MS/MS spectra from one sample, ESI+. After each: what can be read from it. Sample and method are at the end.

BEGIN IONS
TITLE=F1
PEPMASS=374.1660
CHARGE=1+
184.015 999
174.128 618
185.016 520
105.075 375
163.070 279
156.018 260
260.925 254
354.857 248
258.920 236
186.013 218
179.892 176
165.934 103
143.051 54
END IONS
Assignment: [M+H]+ of C20H24ClN3O2: Clebopride, COc1cc(N)c(Cl)cc1C(=O)NC1CCN(Cc2ccccc2)CC1, or an isomer much like it. Likely class: Benzene and substituted derivatives. Confidence 1.00. Retention 2.9 min.
Possible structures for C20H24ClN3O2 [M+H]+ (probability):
  Clebopride, COc1cc(N)c(Cl)cc1C(=O)NC1CCN(Cc2ccccc2)CC1, p=0.47
  other, p=0.53

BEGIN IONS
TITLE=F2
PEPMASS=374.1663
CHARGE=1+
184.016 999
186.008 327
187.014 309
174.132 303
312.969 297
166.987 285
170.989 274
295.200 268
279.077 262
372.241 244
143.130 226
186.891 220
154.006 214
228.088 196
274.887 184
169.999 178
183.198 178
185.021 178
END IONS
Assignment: [M+H]+ of C20H24ClN3O2: Clebopride, COc1cc(N)c(Cl)cc1C(=O)NC1CCN(Cc2ccccc2)CC1, or an isomer much like it. Likely class: Piperidines. Confidence 1.00. Retention 2.9 min.
Possible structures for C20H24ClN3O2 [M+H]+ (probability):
  Clebopride, COc1cc(N)c(Cl)cc1C(=O)NC1CCN(Cc2ccccc2)CC1, p=0.39
  other, p=0.61

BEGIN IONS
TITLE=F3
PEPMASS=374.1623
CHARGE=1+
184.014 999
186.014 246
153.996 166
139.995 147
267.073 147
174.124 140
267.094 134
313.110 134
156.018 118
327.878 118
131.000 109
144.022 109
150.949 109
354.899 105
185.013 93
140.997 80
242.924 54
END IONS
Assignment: [M+H]+ of C20H24ClN3O2: Clebopride, COc1cc(N)c(Cl)cc1C(=O)NC1CCN(Cc2ccccc2)CC1, or an isomer much like it. Likely class: Piperidines. Confidence 1.00. Retention 3.0 min.
Possible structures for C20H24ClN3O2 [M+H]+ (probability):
  Clebopride, COc1cc(N)c(Cl)cc1C(=O)NC1CCN(Cc2ccccc2)CC1, p=0.47
  other, p=0.53

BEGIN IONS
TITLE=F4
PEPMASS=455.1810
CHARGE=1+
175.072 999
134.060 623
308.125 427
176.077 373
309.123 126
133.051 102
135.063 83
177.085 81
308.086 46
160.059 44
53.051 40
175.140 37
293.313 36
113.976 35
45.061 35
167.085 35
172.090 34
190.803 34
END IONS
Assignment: C20H22N8O5, seen as [M+H]+; assigned to Methotrexate, CN(Cc1cnc2nc(=N)[nH]c(N)c2n1)c1ccc(C(=O)NC(CCC(=O)O)C(=O)O)cc1. Likely class: Carboxylic acids and derivatives. Confidence 0.90. Retention 3.0 min.
Possible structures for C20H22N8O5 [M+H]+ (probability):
  Methotrexate, CN(Cc1cnc2nc(=N)[nH]c(N)c2n1)c1ccc(C(=O)NC(CCC(=O)O)C(=O)O)cc1, p=0.90
  other, p=0.10

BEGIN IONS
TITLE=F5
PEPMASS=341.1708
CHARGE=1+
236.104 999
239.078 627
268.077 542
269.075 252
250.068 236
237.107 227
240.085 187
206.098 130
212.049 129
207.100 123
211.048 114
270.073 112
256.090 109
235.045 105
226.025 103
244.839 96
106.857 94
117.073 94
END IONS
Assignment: [M+H]+ of C20H24N2OS: Propionylpromazine, CCC(=O)c1ccc2c(c1)N(CCCN(C)C)c1ccccc1S2, or an isomer much like it. Likely class: Benzothiazines. Confidence 0.93. Retention 4.1 min.
Possible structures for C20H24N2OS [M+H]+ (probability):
  Propionylpromazine, CCC(=O)c1ccc2c(c1)N(CCCN(C)C)c1ccccc1S2, p=0.12
  other, p=0.88

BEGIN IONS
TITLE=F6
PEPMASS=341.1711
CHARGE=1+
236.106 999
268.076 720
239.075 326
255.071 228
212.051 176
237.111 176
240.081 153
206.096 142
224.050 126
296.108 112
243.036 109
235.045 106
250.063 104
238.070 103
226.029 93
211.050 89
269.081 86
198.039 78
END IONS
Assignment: [M+H]+ of C20H24N2OS: Propionylpromazine, CCC(=O)c1ccc2c(c1)N(CCCN(C)C)c1ccccc1S2, or an isomer much like it. Likely class: Benzothiazines. Confidence 0.97. Retention 4.1 min.
Possible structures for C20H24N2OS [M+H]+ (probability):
  Propionylpromazine, CCC(=O)c1ccc2c(c1)N(CCCN(C)C)c1ccccc1S2, p=0.13
  other, p=0.87

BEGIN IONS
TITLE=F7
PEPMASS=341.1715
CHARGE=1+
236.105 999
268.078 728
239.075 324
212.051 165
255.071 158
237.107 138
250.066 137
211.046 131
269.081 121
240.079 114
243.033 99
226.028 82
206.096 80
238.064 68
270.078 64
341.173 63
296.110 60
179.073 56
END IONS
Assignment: [M+H]+ of C20H24N2OS: Propionylpromazine, CCC(=O)c1ccc2c(c1)N(CCCN(C)C)c1ccccc1S2, or an isomer much like it. Likely class: Benzothiazines. Confidence 0.98. Retention 4.1 min.
Possible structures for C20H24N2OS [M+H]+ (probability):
  Propionylpromazine, CCC(=O)c1ccc2c(c1)N(CCCN(C)C)c1ccccc1S2, p=0.13
  other, p=0.87

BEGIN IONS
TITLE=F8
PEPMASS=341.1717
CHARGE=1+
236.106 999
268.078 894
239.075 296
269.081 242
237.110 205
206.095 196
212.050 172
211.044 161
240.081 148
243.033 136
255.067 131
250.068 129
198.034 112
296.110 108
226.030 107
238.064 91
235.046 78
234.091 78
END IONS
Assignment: [M+H]+ of C20H24N2OS: Propionylpromazine, CCC(=O)c1ccc2c(c1)N(CCCN(C)C)c1ccccc1S2, or an isomer much like it. Likely class: Benzothiazines. Confidence 0.98. Retention 4.2 min.
Possible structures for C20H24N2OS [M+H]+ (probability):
  Propionylpromazine, CCC(=O)c1ccc2c(c1)N(CCCN(C)C)c1ccccc1S2, p=0.13
  other, p=0.87

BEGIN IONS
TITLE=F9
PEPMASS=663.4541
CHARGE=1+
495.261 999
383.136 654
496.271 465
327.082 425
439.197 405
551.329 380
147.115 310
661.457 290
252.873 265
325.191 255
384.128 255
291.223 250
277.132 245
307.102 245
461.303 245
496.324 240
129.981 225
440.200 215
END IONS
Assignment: The ion is C42H64O4P+. Likely class: Organic phosphoric acids and derivatives. Confidence 0.94. Retention 7.8 min.
Possible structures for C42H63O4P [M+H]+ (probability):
  Tris(2,4-di-tert-butylphenyl)phosphate, CC(C)(C)c1ccc(OP(=O)(Oc2ccc(C(C)(C)C)cc2C(C)(C)C)Oc2ccc(C(C)(C)C)cc2C(C)(C)C)c(C(C)(C)C)c1, p=0.19
  tris(2,6-ditert-butylphenyl) phosphate, CC(C)(C)c1cccc(C(C)(C)C)c1OP(=O)(Oc1c(C(C)(C)C)cccc1C(C)(C)C)Oc1c(C(C)(C)C)cccc1C(C)(C)C, p=0.03
  other, p=0.78

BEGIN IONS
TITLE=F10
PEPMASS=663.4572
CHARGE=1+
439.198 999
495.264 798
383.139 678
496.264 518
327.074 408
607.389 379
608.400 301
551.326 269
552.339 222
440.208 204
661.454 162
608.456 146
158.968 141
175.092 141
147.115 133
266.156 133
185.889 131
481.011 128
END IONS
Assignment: The ion is C42H64O4P+. Confidence 0.94. Retention 7.9 min.
Possible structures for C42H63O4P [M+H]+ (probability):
  Tris(2,4-di-tert-butylphenyl)phosphate, CC(C)(C)c1ccc(OP(=O)(Oc2ccc(C(C)(C)C)cc2C(C)(C)C)Oc2ccc(C(C)(C)C)cc2C(C)(C)C)c(C(C)(C)C)c1, p=0.22
  tris(2,6-ditert-butylphenyl) phosphate, CC(C)(C)c1cccc(C(C)(C)C)c1OP(=O)(Oc1c(C(C)(C)C)cccc1C(C)(C)C)Oc1c(C(C)(C)C)cccc1C(C)(C)C, p=0.05
  other, p=0.73

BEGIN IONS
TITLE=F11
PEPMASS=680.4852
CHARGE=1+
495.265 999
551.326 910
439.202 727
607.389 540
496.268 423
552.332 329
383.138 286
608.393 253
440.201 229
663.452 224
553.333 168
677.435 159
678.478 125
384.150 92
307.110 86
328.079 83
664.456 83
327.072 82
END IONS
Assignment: The ion is C42H67NO4P+. Likely class: Organic phosphoric acids and derivatives. Confidence 0.94. Retention 8.0 min.

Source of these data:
Acquired on: maXis
Preparation in this study: Stock compounds (10 mM DMSO) pooled per row into methanol, diluted to 10 µM; Kinetex C18 column, 7 min water-acetonitrile gradient with 0.1% formic acid; Bruker maXis qTOF, positive ESI, data-dependent MS/MS.
Study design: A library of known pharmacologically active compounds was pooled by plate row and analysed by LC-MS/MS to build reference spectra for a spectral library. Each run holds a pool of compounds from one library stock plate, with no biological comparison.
Run details: dose: 10 µM; run type: standard; extract: methanol
Title: NIH Pharmacologically Active Library
